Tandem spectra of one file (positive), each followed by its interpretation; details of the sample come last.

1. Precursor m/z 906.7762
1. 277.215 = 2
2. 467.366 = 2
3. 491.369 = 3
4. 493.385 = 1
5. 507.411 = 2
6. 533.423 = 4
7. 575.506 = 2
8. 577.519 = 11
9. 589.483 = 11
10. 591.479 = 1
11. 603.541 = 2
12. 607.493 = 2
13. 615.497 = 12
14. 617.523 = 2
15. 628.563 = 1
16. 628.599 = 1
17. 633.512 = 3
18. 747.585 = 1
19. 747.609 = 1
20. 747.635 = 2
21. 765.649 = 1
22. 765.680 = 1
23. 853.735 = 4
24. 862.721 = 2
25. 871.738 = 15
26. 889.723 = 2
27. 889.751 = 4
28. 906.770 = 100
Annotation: Composition C55H104NO8+; not identified further. Elutes at 527 s.
Peak assignments: 277.215 C18H29O2+ | 467.366 C35H47+ | 491.369 C37H47+ | 493.385 C37H49+ | 533.423 C33H57O5+ | 575.506 C37H67O4+ | 577.519 C37H69O4+ | 589.483 C37H65O5+ | 607.493 C37H67O6+ | 633.512 C39H69O6+ | 747.609 C46H83O7+ | 747.635 C46H85NO6+• | 862.721 C53H98O8+• | 871.738 C55H99O7+ (H2O + NH3 lost) | 889.751 C55H101O8+ (NH3 lost) | 906.770 precursor

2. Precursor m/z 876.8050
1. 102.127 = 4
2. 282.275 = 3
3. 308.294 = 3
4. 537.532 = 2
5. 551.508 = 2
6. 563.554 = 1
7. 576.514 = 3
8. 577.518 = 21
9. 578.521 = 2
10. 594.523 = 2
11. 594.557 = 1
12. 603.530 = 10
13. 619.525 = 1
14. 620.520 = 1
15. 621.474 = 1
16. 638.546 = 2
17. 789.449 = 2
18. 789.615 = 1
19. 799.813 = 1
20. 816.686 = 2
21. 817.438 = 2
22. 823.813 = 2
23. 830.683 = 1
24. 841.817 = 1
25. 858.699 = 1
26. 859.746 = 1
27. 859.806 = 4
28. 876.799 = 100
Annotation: Composition C55H106NO6+; not identified further. Elutes at 590 s.
Peak assignments: 308.294 C20H38NO+ | 576.514 C37H68O4+• | 577.518 C37H69O4+ | 876.799 precursor

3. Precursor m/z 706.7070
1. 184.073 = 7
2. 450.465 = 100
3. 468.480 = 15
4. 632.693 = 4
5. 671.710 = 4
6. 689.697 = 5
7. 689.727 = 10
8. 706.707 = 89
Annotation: Composition C46H92NO3+; not identified further. Elutes at 597 s.
Peak assignments: 450.465 C30H60NO+ | 468.480 C30H62NO2+ | 706.707 precursor

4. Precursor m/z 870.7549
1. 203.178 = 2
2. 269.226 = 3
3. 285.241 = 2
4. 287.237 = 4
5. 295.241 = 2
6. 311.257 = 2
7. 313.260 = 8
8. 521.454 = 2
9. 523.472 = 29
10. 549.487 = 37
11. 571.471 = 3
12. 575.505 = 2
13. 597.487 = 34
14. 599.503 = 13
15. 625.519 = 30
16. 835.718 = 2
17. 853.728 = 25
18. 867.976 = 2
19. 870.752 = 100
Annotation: Composition C55H100NO6+; not identified further. Elutes at 603 s.
Peak assignments: 203.178 C15H23+ | 269.226 C20H29+ | 285.241 C17H33O3+ | 287.237 C20H31O+ | 295.241 C22H31+ | 311.257 C19H35O3+ | 521.454 C33H61O4+ | 523.472 C33H63O4+ | 549.487 C35H65O4+ | 571.471 C37H63O4+ | 575.505 C37H67O4+ | 597.487 C39H65O4+ | 599.503 C39H67O4+ | 625.519 C41H69O4+ | 835.718 C55H95O5+ (H2O + NH3 lost) | 853.728 C55H97O6+ (NH3 lost) | 870.752 precursor

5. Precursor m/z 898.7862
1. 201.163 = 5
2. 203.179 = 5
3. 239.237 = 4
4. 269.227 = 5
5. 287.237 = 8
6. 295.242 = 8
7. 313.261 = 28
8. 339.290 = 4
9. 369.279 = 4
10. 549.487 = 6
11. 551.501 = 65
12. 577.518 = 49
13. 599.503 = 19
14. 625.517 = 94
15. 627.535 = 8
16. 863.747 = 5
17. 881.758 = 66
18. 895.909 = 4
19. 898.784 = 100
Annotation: Composition C57H104NO6+; not identified further. Elutes at 618 s.
Peak assignments: 201.163 C15H21+ | 203.179 C15H23+ | 239.237 C16H31O+ | 269.227 C20H29+ | 287.237 C20H31O+ | 295.242 C22H31+ | 339.290 C21H39O3+ | 369.279 C25H37O2+ | 549.487 C35H65O4+ | 551.501 C35H67O4+ | 577.518 C37H69O4+ | 599.503 C39H67O4+ | 625.517 C41H69O4+ | 627.535 C41H71O4+ | 863.747 C57H99O5+ (H2O + NH3 lost) | 881.758 C57H101O6+ (NH3 lost) | 898.784 precursor

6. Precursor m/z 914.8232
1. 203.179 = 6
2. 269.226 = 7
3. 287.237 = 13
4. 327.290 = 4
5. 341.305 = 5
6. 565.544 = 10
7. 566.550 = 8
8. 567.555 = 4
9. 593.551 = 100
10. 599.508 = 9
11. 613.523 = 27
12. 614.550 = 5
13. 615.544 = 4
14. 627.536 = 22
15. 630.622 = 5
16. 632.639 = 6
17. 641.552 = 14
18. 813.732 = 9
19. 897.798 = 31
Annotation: Ion formula probably C58H108NO6+. Elutes at 641 s.
Peak assignments: 203.179 C15H23+ | 269.226 C20H29+ | 287.237 C20H31O+ | 327.290 C20H39O3+ | 341.305 C21H41O3+ | 566.550 C36H72NO3+ | 593.551 C38H73O4+ | 613.523 C40H69O4+ | 614.550 C40H72NO3+ | 627.536 C41H71O4+ | 630.622 C42H80NO2+ | 641.552 C42H73O4+ | 813.732 C53H97O5+

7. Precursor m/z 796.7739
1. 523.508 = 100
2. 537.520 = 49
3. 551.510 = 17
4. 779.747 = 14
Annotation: Ion C50H102NO5+, likely [M+NH4]+ of C50H98O5; structure open. Elutes at 647 s.
Peak assignments: 523.508 C34H67O3+ | 779.747 C50H99O5+ (NH3 lost)

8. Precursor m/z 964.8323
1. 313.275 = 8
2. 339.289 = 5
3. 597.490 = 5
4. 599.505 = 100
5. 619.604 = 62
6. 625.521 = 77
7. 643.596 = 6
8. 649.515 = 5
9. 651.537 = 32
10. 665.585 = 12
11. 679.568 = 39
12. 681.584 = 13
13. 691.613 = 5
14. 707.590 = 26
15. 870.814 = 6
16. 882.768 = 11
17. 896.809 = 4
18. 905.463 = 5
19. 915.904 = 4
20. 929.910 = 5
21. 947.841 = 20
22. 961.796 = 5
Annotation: Ion C62H110NO6+, likely [M+NH4]+ of C62H106O6; structure open. Elutes at 666 s.
Peak assignments: 313.275 C19H37O3+ | 339.289 C21H39O3+ | 597.490 C39H65O4+ | 599.505 C39H67O4+ | 619.604 C41H79O3+ | 625.521 C41H69O4+ | 649.515 C43H69O4+ | 651.537 C43H71O4+ | 665.585 C45H77O3+ | 679.568 C45H75O4+ | 681.584 C45H77O4+ | 882.768 C60H100NO3+ (C2H10O3 lost) | 896.809 C58H106NO5+ (C4H4O lost)

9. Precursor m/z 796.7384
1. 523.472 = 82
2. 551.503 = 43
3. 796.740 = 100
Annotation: Ion C49H98NO6+, likely [M+NH4]+ of C49H94O6; structure open. Elutes at 704 s.
Peak assignments: 523.472 C33H63O4+ | 551.503 C35H67O4+ | 796.740 precursor

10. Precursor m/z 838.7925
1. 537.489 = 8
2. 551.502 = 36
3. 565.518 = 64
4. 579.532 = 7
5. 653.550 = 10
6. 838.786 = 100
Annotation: Ion formula probably C52H104NO6+. Elutes at 712 s.
Peak assignments: 537.489 C34H65O4+ | 551.502 C35H67O4+ | 565.518 C36H69O4+ | 579.532 C37H71O4+ | 838.786 precursor

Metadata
Run type: pooled QC
Method: QTOF positive mode
Project: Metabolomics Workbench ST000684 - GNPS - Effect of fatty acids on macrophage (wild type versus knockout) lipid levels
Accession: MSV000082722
